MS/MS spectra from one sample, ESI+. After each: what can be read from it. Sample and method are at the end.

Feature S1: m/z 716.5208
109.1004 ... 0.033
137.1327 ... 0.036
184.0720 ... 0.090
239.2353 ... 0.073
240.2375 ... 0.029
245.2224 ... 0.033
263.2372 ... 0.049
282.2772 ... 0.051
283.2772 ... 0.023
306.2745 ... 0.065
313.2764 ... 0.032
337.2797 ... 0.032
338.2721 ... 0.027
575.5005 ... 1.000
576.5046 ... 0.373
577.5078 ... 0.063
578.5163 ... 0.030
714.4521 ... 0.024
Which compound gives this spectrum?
Composition C39H75NO8P+; not identified further. Likely class: Glycerophospholipids. Estimated probability 1.00. tR 790 s.
Peak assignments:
- 184.0720 = C5H15NO4P+
- 239.2353 = C16H31O+
- 263.2372 = C18H31O+
- 282.2772 = C18H36NO+
- 575.5005 = C37H67O4+

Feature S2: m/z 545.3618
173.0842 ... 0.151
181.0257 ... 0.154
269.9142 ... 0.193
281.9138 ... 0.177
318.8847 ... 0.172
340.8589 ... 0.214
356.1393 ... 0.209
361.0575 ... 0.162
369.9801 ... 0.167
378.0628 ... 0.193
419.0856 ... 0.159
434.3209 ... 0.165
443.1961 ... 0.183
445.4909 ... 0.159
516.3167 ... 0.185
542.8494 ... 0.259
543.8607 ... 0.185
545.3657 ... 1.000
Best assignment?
No annotation. tR 701 s.

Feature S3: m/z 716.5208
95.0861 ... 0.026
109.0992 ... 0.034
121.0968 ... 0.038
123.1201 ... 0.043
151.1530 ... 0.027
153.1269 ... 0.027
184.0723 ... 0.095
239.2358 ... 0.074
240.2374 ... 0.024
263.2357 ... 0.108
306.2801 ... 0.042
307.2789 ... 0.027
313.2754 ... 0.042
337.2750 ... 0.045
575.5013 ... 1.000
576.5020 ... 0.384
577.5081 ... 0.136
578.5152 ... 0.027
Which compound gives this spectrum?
Composition C39H75NO8P+; not identified further. Likely class: Glycerophospholipids. Estimated probability 0.99. tR 788 s.
Peak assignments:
- 184.0723 = C5H15NO4P+
- 239.2358 = C16H31O+
- 263.2357 = C18H31O+
- 306.2801 = C20H36NO+
- 575.5013 = C37H67O4+

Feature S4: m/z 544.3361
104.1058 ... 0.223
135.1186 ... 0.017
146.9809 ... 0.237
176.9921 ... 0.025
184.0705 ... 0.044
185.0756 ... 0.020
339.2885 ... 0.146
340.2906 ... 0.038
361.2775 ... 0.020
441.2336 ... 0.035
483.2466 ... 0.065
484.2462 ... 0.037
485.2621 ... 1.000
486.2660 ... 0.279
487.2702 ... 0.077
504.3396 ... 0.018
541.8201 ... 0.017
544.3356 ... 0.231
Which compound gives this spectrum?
C26H52NNaO7P+; most likely C26H52NO7P as [M+Na]+. No structure assigned. Likely class: Glycerophospholipids. Estimated probability 0.97. tR 533 s.
Peak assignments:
- 104.1058 = C5H14NO+
- 146.9809 = C2H5NaO4P+
- 339.2885 = C21H39O3+
- 485.2621 = C23H43NaO7P+ (loss of C3H9N)
- 544.3356 = C26H52NNaO7P+ precursor

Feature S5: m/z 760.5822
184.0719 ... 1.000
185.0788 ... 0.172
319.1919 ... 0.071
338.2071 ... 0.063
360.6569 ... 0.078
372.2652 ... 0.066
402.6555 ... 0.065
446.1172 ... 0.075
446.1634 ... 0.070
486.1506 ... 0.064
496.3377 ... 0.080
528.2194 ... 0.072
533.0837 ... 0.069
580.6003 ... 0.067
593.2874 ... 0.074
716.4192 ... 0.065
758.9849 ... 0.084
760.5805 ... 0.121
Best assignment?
PC 34:1, C42H82NO8P, [M+H]+; phosphatidylcholine by its class-specific fragments. tR 665 s.
Peak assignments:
- 184.0719 = C5H15NO4P+
- 338.2071 = C15H33NO5P+
- 496.3377 = C24H51NO7P+
- 580.6003 = C38H78NO2+
- 760.5805 = C42H83NO8P+ precursor

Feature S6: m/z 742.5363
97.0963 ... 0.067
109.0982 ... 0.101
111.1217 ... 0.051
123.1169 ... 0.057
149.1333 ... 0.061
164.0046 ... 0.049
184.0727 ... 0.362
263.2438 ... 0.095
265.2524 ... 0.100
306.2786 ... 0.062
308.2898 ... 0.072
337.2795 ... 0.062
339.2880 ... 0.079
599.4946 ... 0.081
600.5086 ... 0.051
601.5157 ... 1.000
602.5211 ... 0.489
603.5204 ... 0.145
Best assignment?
Composition C41H77NO8P+; not identified further. Likely class: Glycerophospholipids. Estimated probability 0.99. tR 794 s.
Peak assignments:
- 123.1169 = C9H15+
- 184.0727 = C5H15NO4P+
- 265.2524 = C18H33O+
- 306.2786 = C20H36NO+
- 339.2880 = C21H39O3+
- 600.5086 = C35H71NO4P+
- 601.5157 = C39H69O4+

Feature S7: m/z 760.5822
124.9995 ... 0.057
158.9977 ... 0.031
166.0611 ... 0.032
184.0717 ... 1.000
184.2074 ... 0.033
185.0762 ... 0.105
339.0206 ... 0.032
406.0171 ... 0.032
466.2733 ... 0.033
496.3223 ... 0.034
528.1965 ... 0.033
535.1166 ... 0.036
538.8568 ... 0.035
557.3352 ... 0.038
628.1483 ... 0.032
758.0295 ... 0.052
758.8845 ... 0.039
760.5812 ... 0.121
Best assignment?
phosphatidylcholine; PC 34:1; C42H82NO8P; [M+H]+. tR 705 s.
Peak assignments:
- 124.9995 = C2H6O4P+
- 184.0717 = C5H15NO4P+
- 760.5812 = C42H83NO8P+ precursor

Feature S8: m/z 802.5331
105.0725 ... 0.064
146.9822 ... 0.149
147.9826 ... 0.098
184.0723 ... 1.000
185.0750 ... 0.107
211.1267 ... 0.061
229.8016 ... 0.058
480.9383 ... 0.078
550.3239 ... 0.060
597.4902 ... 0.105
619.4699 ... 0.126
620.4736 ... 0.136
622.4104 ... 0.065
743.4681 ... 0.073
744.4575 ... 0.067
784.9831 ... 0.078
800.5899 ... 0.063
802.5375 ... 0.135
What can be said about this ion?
Composition C44H78NNaO8P+; not identified further. Likely class: Glycerophospholipids. This ion alone may not settle the call. Estimated probability 0.96. tR 765 s.
Peak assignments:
- 146.9822 = C2H5NaO4P+
- 620.4736 = C35H68NNaO4P+
- 744.4575 = C40H68NNaO8P+ (loss of C4H10)
- 802.5375 = C44H78NNaO8P+ precursor

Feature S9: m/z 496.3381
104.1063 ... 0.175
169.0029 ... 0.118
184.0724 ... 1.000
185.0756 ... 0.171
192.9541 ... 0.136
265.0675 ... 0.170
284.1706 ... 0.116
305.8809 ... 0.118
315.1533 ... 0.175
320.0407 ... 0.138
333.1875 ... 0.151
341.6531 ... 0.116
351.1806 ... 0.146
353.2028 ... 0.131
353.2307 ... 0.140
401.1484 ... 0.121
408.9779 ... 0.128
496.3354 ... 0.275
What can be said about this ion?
[M+H]+ of LPC 16:0, C24H50NO7P (rule-based lipid annotation). The spectrum gives chain length, not branching or attachment site. tR 557 s.
Peak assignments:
- 104.1063 = C5H14NO+
- 184.0724 = C5H15NO4P+
- 496.3354 = C24H51NO7P+ precursor

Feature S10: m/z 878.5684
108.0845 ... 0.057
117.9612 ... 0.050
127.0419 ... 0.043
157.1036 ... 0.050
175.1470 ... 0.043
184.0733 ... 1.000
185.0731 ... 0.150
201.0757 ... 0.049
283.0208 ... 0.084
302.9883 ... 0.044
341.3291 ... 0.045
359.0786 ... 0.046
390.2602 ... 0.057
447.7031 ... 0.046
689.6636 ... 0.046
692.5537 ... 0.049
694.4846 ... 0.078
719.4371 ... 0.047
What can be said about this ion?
[M+H]+ of PC 44:12, C52H80NO8P (rule-based lipid annotation). tR 768 s.
Peak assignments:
- 175.1470 = C13H19+
- 184.0733 = C5H15NO4P+
- 201.0757 = C9H13O5+

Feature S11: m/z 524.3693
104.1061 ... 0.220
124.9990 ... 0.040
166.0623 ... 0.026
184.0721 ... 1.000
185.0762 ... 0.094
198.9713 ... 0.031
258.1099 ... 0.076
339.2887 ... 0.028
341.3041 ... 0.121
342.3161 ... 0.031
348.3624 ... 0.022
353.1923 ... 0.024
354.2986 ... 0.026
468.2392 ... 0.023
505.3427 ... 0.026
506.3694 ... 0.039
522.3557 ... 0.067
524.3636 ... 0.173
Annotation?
LPC 18:0, C26H54NO7P, [M+H]+; lysophosphatidylcholine by its class-specific fragments. tR 563 s.
Peak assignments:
- 104.1061 = C5H14NO+
- 184.0721 = C5H15NO4P+
- 341.3041 = C21H41O3+
- 524.3636 = C26H55NO7P+ precursor

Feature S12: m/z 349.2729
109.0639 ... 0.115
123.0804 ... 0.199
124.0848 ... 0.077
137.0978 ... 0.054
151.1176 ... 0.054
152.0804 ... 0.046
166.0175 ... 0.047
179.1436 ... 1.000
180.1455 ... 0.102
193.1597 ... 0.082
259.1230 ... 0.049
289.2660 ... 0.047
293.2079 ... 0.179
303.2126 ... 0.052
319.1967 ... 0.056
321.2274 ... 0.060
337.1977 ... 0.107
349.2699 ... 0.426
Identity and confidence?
Composition C22H37O3+; not identified further. Estimated probability 0.90. tR 661 s.
Peak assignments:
- 109.0639 = C7H9O+
- 123.0804 = C8H11O+
- 179.1436 = C12H19O+
- 349.2699 = C22H37O3+ precursor
Ranked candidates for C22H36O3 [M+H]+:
- 12,15-Epoxy-13,14-dimethyleicosa-10,12,14-trienoic acid, CCCCCc1oc(C=CCCCCCCCCC(=O)O)c(C)c1C, p=0.17
- CCCC=Cc1oc(CCCCCCCCCCC(=O)O)c(C)c1C, p=0.06
- something else, p=0.77

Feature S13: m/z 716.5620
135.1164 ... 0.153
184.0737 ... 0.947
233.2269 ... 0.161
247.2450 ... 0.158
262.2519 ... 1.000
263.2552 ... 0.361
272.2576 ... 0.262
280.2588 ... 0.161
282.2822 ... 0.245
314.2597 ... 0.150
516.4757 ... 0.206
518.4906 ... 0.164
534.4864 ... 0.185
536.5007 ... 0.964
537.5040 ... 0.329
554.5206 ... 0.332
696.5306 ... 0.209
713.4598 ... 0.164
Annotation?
ether phosphatidylcholine; PC O-32:2; C40H78NO7P; [M+H]+. tR 758 s.
Peak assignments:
- 135.1164 = C10H15+
- 184.0737 = C5H15NO4P+
- 233.2269 = C17H29+
- 262.2519 = C18H32N+
- 272.2576 = C16H34NO2+
- 516.4757 = C34H62NO2+
- 518.4906 = C34H64NO2+
- 534.4864 = C34H64NO3+
- 536.5007 = C34H66NO3+

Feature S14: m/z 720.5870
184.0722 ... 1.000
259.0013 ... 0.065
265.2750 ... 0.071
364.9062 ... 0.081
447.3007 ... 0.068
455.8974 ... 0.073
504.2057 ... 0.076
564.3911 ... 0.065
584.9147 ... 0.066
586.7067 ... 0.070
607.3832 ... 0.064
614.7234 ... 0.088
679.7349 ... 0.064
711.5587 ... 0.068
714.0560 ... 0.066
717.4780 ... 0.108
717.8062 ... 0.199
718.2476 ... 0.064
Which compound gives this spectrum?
[M+H]+ of PC O-32:0, C40H82NO7P (rule-based lipid annotation). Only the total of carbons and double bonds is known. tR 738 s.
Peak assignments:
- 184.0722 = C5H15NO4P+

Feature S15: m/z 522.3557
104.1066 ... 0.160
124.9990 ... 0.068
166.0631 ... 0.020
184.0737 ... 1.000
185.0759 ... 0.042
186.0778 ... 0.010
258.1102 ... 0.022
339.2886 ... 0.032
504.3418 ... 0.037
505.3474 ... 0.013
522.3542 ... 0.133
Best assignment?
Fragments are those of a lysophosphatidylcholine. Mass fits LPC 18:1, C26H52NO7P, as [M+H]+. tR 535 s.
Peak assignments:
- 104.1066 = C5H14NO+
- 124.9990 = C2H6O4P+
- 184.0737 = C5H15NO4P+
- 522.3542 = C26H53NO7P+ precursor

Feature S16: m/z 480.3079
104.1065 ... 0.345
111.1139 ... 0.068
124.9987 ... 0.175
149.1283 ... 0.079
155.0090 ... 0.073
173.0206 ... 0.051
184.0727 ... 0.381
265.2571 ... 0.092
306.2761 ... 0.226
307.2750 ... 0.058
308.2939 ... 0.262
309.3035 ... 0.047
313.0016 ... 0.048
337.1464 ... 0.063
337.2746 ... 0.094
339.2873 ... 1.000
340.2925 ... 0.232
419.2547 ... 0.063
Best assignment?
Composition C23H47NO7P+; not identified further. Likely class: Glycerophospholipids. Estimated probability 1.00. tR 532 s.
Peak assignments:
- 104.1065 = C5H14NO+
- 124.9987 = C2H6O4P+
- 155.0090 = C3H8O5P+
- 173.0206 = C3H10O6P+
- 184.0727 = C5H15NO4P+
- 306.2761 = C20H36NO+
- 308.2939 = C20H38NO+
- 337.2746 = C21H37O3+
- 339.2873 = C21H39O3+
- 419.2547 = C21H40O6P+ (loss of C2H7NO)

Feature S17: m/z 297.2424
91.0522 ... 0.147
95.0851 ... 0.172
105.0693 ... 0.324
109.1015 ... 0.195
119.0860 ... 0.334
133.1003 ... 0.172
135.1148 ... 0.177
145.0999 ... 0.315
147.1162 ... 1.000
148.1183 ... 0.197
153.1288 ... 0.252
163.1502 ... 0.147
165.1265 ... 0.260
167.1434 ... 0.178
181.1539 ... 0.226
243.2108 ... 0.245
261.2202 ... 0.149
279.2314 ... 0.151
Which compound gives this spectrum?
Composition C18H33O3+; not identified further. Estimated probability 1.00. tR 567 s.
Peak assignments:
- 95.0851 = C7H11+
- 105.0693 = C8H9+
- 109.1015 = C8H13+
- 119.0860 = C9H11+
- 133.1003 = C10H13+
- 145.0999 = C11H13+
- 147.1162 = C11H15+
- 165.1265 = C11H17O+
- 167.1434 = C11H19O+
- 243.2108 = C18H27+ (loss of 3 H2O)
- 261.2202 = C18H29O+ (loss of 2 H2O)
- 279.2314 = C18H31O2+ (loss of H2O)

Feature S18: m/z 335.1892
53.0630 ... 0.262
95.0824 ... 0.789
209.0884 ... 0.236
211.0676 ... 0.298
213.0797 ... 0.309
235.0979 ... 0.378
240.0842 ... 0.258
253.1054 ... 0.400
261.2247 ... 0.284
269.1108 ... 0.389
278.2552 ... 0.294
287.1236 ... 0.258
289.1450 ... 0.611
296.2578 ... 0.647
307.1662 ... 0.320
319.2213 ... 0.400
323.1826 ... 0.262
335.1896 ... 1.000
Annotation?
Unassigned. tR 571 s.

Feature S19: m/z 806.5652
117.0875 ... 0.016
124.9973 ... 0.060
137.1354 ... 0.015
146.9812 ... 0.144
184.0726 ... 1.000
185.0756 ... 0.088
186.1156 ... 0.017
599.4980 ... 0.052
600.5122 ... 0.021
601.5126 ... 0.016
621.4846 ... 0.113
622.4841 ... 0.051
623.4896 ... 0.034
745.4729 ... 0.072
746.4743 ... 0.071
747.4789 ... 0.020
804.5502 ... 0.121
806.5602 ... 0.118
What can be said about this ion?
C46H81NO8P+; most likely C46H80NO8P as [M+H]+. No structure assigned. Likely class: Glycerophospholipids. Estimated probability 0.93. tR 788 s.
Peak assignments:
- 184.0726 = C5H15NO4P+
- 599.4980 = C39H67O4+
- 622.4841 = C40H64NO4+
- 806.5602 = C46H81NO8P+ precursor

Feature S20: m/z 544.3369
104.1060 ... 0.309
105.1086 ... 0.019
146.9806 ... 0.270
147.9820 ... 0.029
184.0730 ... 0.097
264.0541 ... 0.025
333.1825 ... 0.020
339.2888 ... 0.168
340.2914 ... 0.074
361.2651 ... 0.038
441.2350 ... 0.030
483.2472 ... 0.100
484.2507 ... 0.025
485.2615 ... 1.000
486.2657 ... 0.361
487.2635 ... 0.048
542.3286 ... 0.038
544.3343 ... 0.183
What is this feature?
C26H52NNaO7P+; most likely C26H52NO7P as [M+Na]+. No structure assigned. Likely class: Glycerophospholipids. Estimated probability 0.96. tR 535 s.
Peak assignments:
- 104.1060 = C5H14NO+
- 146.9806 = C2H5NaO4P+
- 339.2888 = C21H39O3+
- 485.2615 = C23H43NaO7P+ (loss of C3H9N)

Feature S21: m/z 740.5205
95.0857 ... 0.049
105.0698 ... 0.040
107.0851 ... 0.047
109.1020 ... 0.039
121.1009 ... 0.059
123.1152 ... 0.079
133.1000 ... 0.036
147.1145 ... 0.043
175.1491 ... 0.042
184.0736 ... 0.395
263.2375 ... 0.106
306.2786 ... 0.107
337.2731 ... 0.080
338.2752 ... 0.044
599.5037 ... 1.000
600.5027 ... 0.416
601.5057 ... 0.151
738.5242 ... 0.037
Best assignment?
Composition C41H75NO8P+; not identified further. Likely class: Glycerophospholipids. Estimated probability 1.00. tR 775 s.
Peak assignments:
- 95.0857 = C7H11+
- 105.0698 = C8H9+
- 107.0851 = C8H11+
- 121.1009 = C9H13+
- 184.0736 = C5H15NO4P+
- 263.2375 = C18H31O+
- 306.2786 = C20H36NO+
- 337.2731 = C21H37O3+
- 599.5037 = C39H67O4+

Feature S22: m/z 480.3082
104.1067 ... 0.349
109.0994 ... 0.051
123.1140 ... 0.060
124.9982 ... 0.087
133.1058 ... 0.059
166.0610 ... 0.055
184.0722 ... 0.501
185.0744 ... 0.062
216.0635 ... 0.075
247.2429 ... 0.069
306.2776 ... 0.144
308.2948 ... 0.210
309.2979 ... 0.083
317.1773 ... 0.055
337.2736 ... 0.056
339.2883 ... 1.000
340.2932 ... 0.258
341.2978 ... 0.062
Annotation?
Composition C23H47NO7P+; not identified further. Likely class: Glycerophospholipids. Estimated probability 1.00. tR 531 s.
Peak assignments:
- 104.1067 = C5H14NO+
- 184.0722 = C5H15NO4P+
- 247.2429 = C18H31+
- 306.2776 = C20H36NO+
- 308.2948 = C20H38NO+
- 337.2736 = C21H37O3+
- 339.2883 = C21H39O3+

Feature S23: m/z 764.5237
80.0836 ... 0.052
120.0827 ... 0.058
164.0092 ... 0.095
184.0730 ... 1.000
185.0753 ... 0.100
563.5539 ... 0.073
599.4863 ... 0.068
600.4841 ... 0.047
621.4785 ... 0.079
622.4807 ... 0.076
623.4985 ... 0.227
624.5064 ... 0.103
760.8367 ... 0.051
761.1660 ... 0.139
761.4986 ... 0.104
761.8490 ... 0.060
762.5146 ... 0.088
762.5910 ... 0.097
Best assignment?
Composition C43H75NO8P+; not identified further. Likely class: Glycerophospholipids. Estimated probability 0.93. tR 782 s.
Peak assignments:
- 164.0092 = C4H7NO4P+
- 184.0730 = C5H15NO4P+
- 563.5539 = C41H71+

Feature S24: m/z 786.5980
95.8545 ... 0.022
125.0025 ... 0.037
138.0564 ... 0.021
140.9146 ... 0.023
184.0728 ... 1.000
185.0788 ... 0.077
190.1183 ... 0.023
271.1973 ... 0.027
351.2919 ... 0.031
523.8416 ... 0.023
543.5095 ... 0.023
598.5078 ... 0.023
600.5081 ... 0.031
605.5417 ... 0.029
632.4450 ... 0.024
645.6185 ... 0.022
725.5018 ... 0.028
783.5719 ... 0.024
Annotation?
Lipid: PC 36:2 (C44H84NO8P, [M+H]+). tR 758 s.
Peak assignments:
- 184.0728 = C5H15NO4P+

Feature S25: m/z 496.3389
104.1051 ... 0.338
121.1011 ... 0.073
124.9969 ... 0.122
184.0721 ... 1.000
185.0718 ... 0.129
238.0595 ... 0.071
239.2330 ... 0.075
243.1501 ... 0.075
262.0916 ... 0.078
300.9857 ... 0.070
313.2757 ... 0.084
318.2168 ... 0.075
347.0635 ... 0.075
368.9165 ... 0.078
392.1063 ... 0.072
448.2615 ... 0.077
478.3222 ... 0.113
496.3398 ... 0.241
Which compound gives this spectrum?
Composition C24H51NO7P+; not identified further. Likely class: Glycerophospholipids. Estimated probability 1.00. tR 551 s.
Peak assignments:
- 121.1011 = C9H13+
- 184.0721 = C5H15NO4P+
- 318.2168 = C16H33NO3P+
- 496.3398 = C24H51NO7P+ precursor

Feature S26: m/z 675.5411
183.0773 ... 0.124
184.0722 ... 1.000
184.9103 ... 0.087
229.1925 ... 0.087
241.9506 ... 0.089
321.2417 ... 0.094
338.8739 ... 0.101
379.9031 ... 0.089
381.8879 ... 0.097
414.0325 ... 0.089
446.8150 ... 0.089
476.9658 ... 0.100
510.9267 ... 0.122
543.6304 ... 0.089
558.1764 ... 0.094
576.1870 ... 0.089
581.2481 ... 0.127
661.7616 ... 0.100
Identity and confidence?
[M+H]+ of SM 32:1;O2, C37H75N2O6P (rule-based lipid annotation). Sum composition; the individual chains are not resolved. tR 711 s.
Peak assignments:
- 183.0773 = C6H16O4P+
- 184.0722 = C5H15NO4P+
- 321.2417 = C20H33O3+

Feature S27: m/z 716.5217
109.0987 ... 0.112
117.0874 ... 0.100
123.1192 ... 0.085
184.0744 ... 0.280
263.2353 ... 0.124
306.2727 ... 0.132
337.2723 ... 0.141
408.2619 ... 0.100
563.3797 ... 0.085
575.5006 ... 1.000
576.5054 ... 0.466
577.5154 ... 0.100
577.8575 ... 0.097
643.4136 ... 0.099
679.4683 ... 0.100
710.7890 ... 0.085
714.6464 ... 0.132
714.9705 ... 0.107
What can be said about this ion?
Composition C39H75NO8P+; not identified further. Likely class: Glycerophospholipids. Estimated probability 1.00. tR 801 s.
Peak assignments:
- 184.0744 = C12H10NO+
- 263.2353 = C18H31O+
- 337.2723 = C21H37O3+
- 575.5006 = C37H67O4+
- 577.5154 = C37H69O4+

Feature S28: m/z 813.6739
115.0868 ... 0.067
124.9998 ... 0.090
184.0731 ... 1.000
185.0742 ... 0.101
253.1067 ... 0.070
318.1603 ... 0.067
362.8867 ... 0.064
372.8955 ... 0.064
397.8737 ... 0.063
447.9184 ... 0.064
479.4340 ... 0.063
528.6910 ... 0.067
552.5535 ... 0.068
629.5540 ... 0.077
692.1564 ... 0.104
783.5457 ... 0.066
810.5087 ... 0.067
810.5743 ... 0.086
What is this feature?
Unassigned. tR 736 s.

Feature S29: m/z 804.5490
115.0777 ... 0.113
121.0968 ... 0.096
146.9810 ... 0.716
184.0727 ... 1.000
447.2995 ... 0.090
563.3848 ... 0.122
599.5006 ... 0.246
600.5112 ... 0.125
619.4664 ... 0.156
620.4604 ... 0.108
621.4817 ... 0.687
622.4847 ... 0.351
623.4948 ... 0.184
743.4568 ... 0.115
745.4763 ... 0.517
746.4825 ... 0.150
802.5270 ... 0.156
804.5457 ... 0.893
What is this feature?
Composition C44H80NNaO8P+; not identified further. Likely class: Glycerophospholipids. Estimated probability 0.98. tR 782 s.
Peak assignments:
- 146.9810 = C2H5NaO4P+
- 745.4763 = C41H71NaO8P+ (loss of C3H9N)
- 804.5457 = C44H80NNaO8P+ precursor

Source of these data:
Species named by the depositors: Mus musculus
Acquired on: maXis
Preparation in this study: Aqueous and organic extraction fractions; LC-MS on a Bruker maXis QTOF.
Material: chow diet
Extract: aqueous
Title: Mouse dataset
MassIVE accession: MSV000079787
